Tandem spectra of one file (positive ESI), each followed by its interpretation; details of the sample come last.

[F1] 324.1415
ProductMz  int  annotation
81.0698  14  C6H9+
82.0713  6
93.0437  5
107.0861  10  C8H11+
115.0375  8
123.1159  58  C9H15+
133.0468  8
142.1351  6
155.0306  100  C5H8NaO4+
156.0312  4
157.0343  5
175.0978  5
227.0808  5
235.0672  5
255.1546  10
268.0883  9
269.9514  6
277.1394  81
278.1432  18
279.1367  5
285.2818  6
324.1395  61  precursor
Annotation: Ion C14H23NNaO6+, likely [M+Na]+ of C14H23NO6; structure open. Retention time: 4.0 min.

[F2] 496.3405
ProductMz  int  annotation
86.0969  13  C5H12N+
98.9842  4
104.1068  50  C5H14NO+
105.1099  7
124.9998  29  C2H6O4P+
166.0617  3
184.0730  99  C5H15NO4P+
185.0734  5
258.1146  3
313.2727  5  C19H37O3+
478.3375  5
479.3399  3
496.3402  100  precursor
Annotation: Fragments are those of a lysophosphatidylcholine. Mass fits LPC 16:0, C24H50NO7P, as [M+H]+. Retention time: 4.9 min.

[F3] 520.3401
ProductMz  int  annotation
79.0567  6
81.0718  7
86.0955  40  C5H12N+
104.1068  68  C5H14NO+
105.1085  11
115.9588  6
124.9993  29  C2H6O4P+
141.9937  7
166.0632  8  C5H13NO3P+
184.0731  86  C5H15NO4P+
185.0763  12
186.0779  6
217.1164  7
419.1909  6
442.4850  14
451.4916  18
483.1495  6
488.4263  6
498.4858  12
502.3239  11  C26H49NO6P+ (H2O lost)
507.5298  7
520.3372  100  precursor
Annotation: lysophosphatidylcholine; LPC 18:2; C26H50NO7P; [M+H]+. Retention time: 4.7 min.

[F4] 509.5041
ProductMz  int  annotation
95.0869  3
225.2300  6
226.2161  36  C14H28NO+
243.2478  6
253.2632  29  C16H33N2+
254.2495  97
255.2521  17
256.2665  3
271.2759  67
272.2803  10
281.2948  35  C18H37N2+
282.2791  100  C18H36NO+
283.1307  3
283.2820  14
299.3044  44  C18H39N2O+
300.3067  11
310.3086  23  C20H40NO+
323.0609  4
327.3347  8  C20H43N2O+
343.2361  3
491.4964  4
509.5055  47  precursor
Annotation: Ion C32H65N2O2+, likely [M+H]+ of C32H64N2O2; structure open. Retention time: 9.3 min.
Chance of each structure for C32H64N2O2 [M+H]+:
50% N-[2-(tetradecanoylamino)ethyl]hexadecanamide, CCCCCCCCCCCCCCCC(=O)NCCNC(=O)CCCCCCCCCCCCC
50% other

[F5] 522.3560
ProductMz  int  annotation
83.0854  3
86.0960  9  C5H12N+
95.0855  2
98.9836  2
104.1068  45  C5H14NO+
105.1122  2
124.9998  13  C2H6O4P+
163.0177  2
166.0581  3
184.0729  84  C5H15NO4P+
185.0782  3
298.0403  2
339.2690  2
386.4762  3
442.4882  6
451.4936  3
498.4945  5
498.9963  2
504.3415  5  C26H51NO6P+ (H2O lost)
507.4940  4
515.9002  2
522.3551  100  precursor
Annotation: Lipid: LPC 18:1 (C26H52NO7P, [M+H]+). Retention time: 5.1 min.

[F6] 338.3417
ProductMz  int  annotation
83.0847  17  C6H11+
85.1004  7  C6H13+
95.0850  12  C7H11+
97.0651  6  C6H9O+
97.1007  20  C7H13+
107.0828  5
109.1007  6  C8H13+
111.0801  5  C7H11O+
111.1177  7  C8H15+
114.0903  11  C6H12NO+
123.1163  6  C9H15+
125.1333  6  C9H17+
128.1059  9  C7H14NO+
135.1161  9  C10H15+
149.1322  9  C11H17+
156.1400  7
198.1856  5  C12H24NO+
240.2308  6  C15H30NO+ (C7H14 lost)
303.3037  19  C22H39+ (H2O + NH3 lost)
321.3151  28  C22H41O+ (NH3 lost)
322.3203  6
338.3424  100  precursor
Annotation: Ion C22H44NO+, likely [M+H]+ of C22H43NO; structure open. Class: Fatty Acyls. Retention time: 7.7 min.

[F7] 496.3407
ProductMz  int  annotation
86.1000  5
98.9713  2
104.1059  35  C5H14NO+
109.0935  2
124.9974  14
166.0632  3  C5H13NO3P+
184.0727  62  C5H15NO4P+
225.1178  2
227.0916  2
249.0800  2
256.8899  2
258.1132  4
286.8435  2
313.2675  6
313.3096  3  C20H41O2+
314.8731  2
363.2505  2
421.9866  2
456.1134  2
478.3280  9  C24H49NO6P+ (H2O lost)
479.3336  3
496.3403  100  precursor
Annotation: Level 3: LPC 16:0 | C24H50NO7P | [M+H]+. Branching and the place of the chain on the backbone are not determined. Retention time: 4.9 min.

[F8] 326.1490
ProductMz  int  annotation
87.0307  7
110.9782  6
139.1172  8
140.0525  11
167.0591  91  C11H7N2+
169.1009  8  C13H13+
171.0301  6
177.9157  6
181.8727  8
185.0713  46  C11H9N2O+
195.0583  12
198.0859  6  C8H12N3O3+
213.0683  22  C17H9+
214.0665  6
270.0790  11
277.1371  9
280.1433  100  C17H18N3O+ (CH2O2 lost)
282.1490  6
286.2809  7
321.0894  6
324.1454  15
326.1489  48
Annotation: Ion C18H20N3O3+, likely [M+H]+ of C18H19N3O3; structure open. Retention time: 4.0 min.

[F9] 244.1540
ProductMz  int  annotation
86.0960  16  C5H12N+
110.9712  5
113.0587  100  C6H9O2+
114.0602  5
120.0789  21
125.0557  6
149.0746  9
154.0688  8
155.1072  5  C9H15O2+ (C3H7NO2 lost)
186.0898  4
191.1099  6
198.1491  13  C11H20NO2+ (CH2O2 lost)
206.1104  8
215.1199  6
216.0877  8
217.1374  6
224.1262  29
225.0707  5
225.1435  6
227.1271  5  C12H19O4+ (NH3 lost)
233.1291  11
233.1569  6
Annotation: Ion formula C12H22NO4+; adduct and structure open. Retention time: 3.4 min.

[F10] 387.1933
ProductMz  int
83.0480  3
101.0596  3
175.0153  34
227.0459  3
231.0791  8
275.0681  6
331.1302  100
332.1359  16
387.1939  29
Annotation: No confident match or formula. Retention time: 3.9 min.

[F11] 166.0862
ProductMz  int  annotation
83.0611  12
93.0676  8
115.9653  6
119.8668  6
120.0811  100  C8H10N+ (CH2O2 lost)
121.0826  9
123.0590  7
131.0367  6
133.9734  4
137.1115  8
149.0768  8
166.0838  17  precursor
Annotation: Ion C9H12NO2+, likely [M+H]+ of C9H11NO2; structure open. Retention time: 7.7 min.
Chance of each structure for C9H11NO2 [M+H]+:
10% Phenylalanine, NC(Cc1ccccc1)C(=O)O
3% 2,3,5,6-tetrahydro-1H-indole-2-carboxylic acid, O=C(O)C1CC2=CCCC=C2N1
87% other

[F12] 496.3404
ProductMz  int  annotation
86.0961  10  C5H12N+
104.1063  44  C5H14NO+
125.0001  11  C2H6O4P+
166.0591  3
184.0733  64  C5H15NO4P+
185.0760  5
258.1066  2
313.2757  3
478.3271  6  C24H49NO6P+ (H2O lost)
479.3385  3
496.3391  100  precursor
Annotation: LPC 16:0, C24H50NO7P, [M+H]+; lysophosphatidylcholine by its class-specific fragments. Branching and the place of the chain on the backbone are not determined. Retention time: 5.0 min.

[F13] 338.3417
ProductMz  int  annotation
81.0692  5  C6H9+
83.0846  14  C6H11+
95.0853  8  C7H11+
97.1001  14  C7H13+
100.0752  5  C5H10NO+
111.0799  5  C7H11O+
111.1161  8  C8H15+
114.0909  8  C6H12NO+
121.0999  7  C9H13+
125.1340  4
128.1068  7  C7H14NO+
135.1159  7  C10H15+
139.1106  5  C9H15O+
142.1214  6  C8H16NO+
149.1329  7  C11H17+
163.1481  5  C12H19+
170.1544  4  C10H20NO+
240.2318  5  C15H30NO+ (C7H14 lost)
254.2468  5  C16H32NO+ (C6H12 lost)
303.3045  16  C22H39+ (H2O + NH3 lost)
321.3152  32  C22H41O+ (NH3 lost)
338.3417  100  precursor
Annotation: C22H43NO, seen as [M+H]+: FA 22:1 amide. Retention time: 7.8 min.

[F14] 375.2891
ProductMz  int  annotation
81.0701  10  C6H9+
97.1026  14
120.0917  7
121.1023  8
133.1031  23
135.1164  16  C10H15+
147.1130  13
149.1333  9  C11H17+
159.1214  10
175.1487  11  C13H19+
189.1695  9
195.1398  7
201.1586  19
215.1712  8
221.1519  9  C14H21O2+
233.1507  11
247.1673  19  C16H23O2+
255.2295  10  C16H31O2+
275.2018  8  C18H27O2+
339.2653  8  C24H35O+ (2 H2O lost)
357.2800  100  C24H37O2+ (H2O lost)
358.2819  13
Annotation: Ion formula C24H39O3+; adduct and structure open. Retention time: 4.1 min.

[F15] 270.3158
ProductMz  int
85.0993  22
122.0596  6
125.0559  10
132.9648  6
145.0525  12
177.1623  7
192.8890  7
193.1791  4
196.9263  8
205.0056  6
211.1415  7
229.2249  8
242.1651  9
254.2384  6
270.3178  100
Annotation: Not annotated. Retention time: 5.3 min.

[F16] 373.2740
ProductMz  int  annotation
93.0680  5
105.0704  8  C8H9+
117.0688  5  C9H9+
143.0876  4
145.1022  4
171.1245  7
173.1338  6
185.1331  8  C14H17+
213.1660  6
227.1428  8  C16H19O+
227.1757  5
239.1806  13  C18H23+
245.1522  19  C16H21O2+
255.2049  4
261.1836  5  C17H25O2+
273.1882  5
319.2375  4
337.2483  11
355.2626  100  C24H35O2+ (H2O lost)
356.2666  20
371.2382  11
373.2737  13  precursor
Annotation: [M+H-2H2O]+ of C24H40O5: cholic acid, CC(CCC(=O)O)C1CCC2C3C(O)CC4CC(O)CCC4(C)C3CC(O)C12C, or an isomer much like it. Retention time: 3.5 min.
Chance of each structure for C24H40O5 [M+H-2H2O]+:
46% cholic acid, CC(CCC(=O)O)C1CCC2C3C(O)CC4CC(O)CCC4(C)C3CC(O)C12C
5% CC(CCC(=O)O)C1CCC2C3C(O)CC4(O)CCCCC4(C)C3CC(O)C12C
4% CC(CCC(=O)O)C1CC2C3C(O)CC4CC(O)CCC4(C)C3CC(O)C2(C)C1
4% avicholic acid, CC(CCC(=O)O)C1C(O)CC2C3C(O)CC4CC(O)CCC4(C)C3CCC21C
4% 3alpha,12alpha,15alpha-Trihydroxy-5beta-cholan-24-oic Acid, CC(CCC(=O)O)C1CC(O)C2C3CCC4CC(O)CCC4(C)C3CC(O)C12C
37% other

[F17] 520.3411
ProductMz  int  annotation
86.0957  9  C5H12N+
104.1063  45  C5H14NO+
105.1110  2
124.9998  16  C2H6O4P+
166.0709  3
184.0730  90  C5H15NO4P+
185.0751  5
247.9294  3
258.1159  3
337.2818  4
442.9803  2
498.4929  8
498.9844  2
502.3339  10
503.3301  3
520.3412  100  precursor
Annotation: Fragments are those of a lysophosphatidylcholine. Mass fits LPC 18:2, C26H50NO7P, as [M+H]+. Retention time: 4.7 min.

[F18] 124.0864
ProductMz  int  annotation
83.0591  12  C4H7N2+ (C2H3N lost)
84.0633  4
108.0797  4
109.0608  2
124.0871  100  precursor
Annotation: Ion formula C6H10N3+; adduct and structure open. Retention time: 7.9 min.

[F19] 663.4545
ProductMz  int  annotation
147.1153  7
251.0473  23
252.0483  3
307.1086  5
327.0784  41
328.0827  7
363.1739  2
383.1414  41  C22H24O4P+
384.1468  10
439.2037  82  C26H32O4P+
440.2064  23
441.2111  3
495.2658  62  C30H40O4P+
496.2667  18
497.2744  4
551.3303  35  C34H48O4P+
552.3313  11
607.3925  100  C38H56O4P+ (C4H8 lost)
608.3946  35
609.3925  6
663.4548  78  precursor
Annotation: Putatively Tris(2,4-di-tert-butylphenyl)phosphate (C42H63O4P, [M+H]+): CC(C)(C)c1ccc(OP(=O)(Oc2ccc(C(C)(C)C)cc2C(C)(C)C)Oc2ccc(C(C)(C)C)cc2C(C)(C)C)c(C(C)(C)C)c1. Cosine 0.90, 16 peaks. Retention time: 9.5 min.

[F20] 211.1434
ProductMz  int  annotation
85.0972  4
86.0971  19  C5H12N+
87.1031  7
98.0586  14  C5H8NO+
125.9846  7
127.0859  5  C6H11N2O+ (C5H8O lost)
151.0012  8
155.1561  6
167.1592  7
169.0081  5
183.1185  5
183.1487  12  C10H19N2O+ (CO lost)
191.9736  4
195.1373  8
211.1451  100  precursor
Annotation: Ion formula C11H19N2O2+; adduct and structure open. Retention time: 4.7 min.
Chance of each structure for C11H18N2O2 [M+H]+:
13% CCCCC1NC(=O)C2CCCN2C1=O
10% Cyclo(proline-leucine), CC(C)CC1NC(=O)C2CCCN2C1=O
77% other

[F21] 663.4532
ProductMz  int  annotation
147.1167  7
153.0718  2
251.0461  19
252.0516  4
307.1072  7
327.0775  48
328.0822  10
363.1729  3
383.1405  58  C22H24O4P+
384.1454  13
439.2029  96  C26H32O4P+
440.2054  22
441.2034  2
495.2646  79  C30H40O4P+
496.2674  24
497.2756  5
551.3274  42  C34H48O4P+
552.3287  13
607.3906  100  C38H56O4P+ (C4H8 lost)
608.3940  41
609.3962  5
663.4540  91  precursor
Annotation: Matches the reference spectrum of Tris(2,4-di-tert-butylphenyl)phosphate. Formula C42H63O4P, ion [M+H]+, structure CC(C)(C)c1ccc(OP(=O)(Oc2ccc(C(C)(C)C)cc2C(C)(C)C)Oc2ccc(C(C)(C)C)cc2C(C)(C)C)c(C(C)(C)C)c1. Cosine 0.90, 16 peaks. Retention time: 9.6 min.

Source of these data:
Source given for the study: Homo sapiens
Acquired on: maXis
Preparation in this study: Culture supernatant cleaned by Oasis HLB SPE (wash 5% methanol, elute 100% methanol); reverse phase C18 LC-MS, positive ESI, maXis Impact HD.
Extract: SPE, 100% methanol elution
Material: culture supernatant
Setting: aerobic
Medium: reinforced clostridial medium
Method: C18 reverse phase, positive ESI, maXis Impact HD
Project: HMP cultures full set
Keywords: bacteria, cultures, gut
Accession: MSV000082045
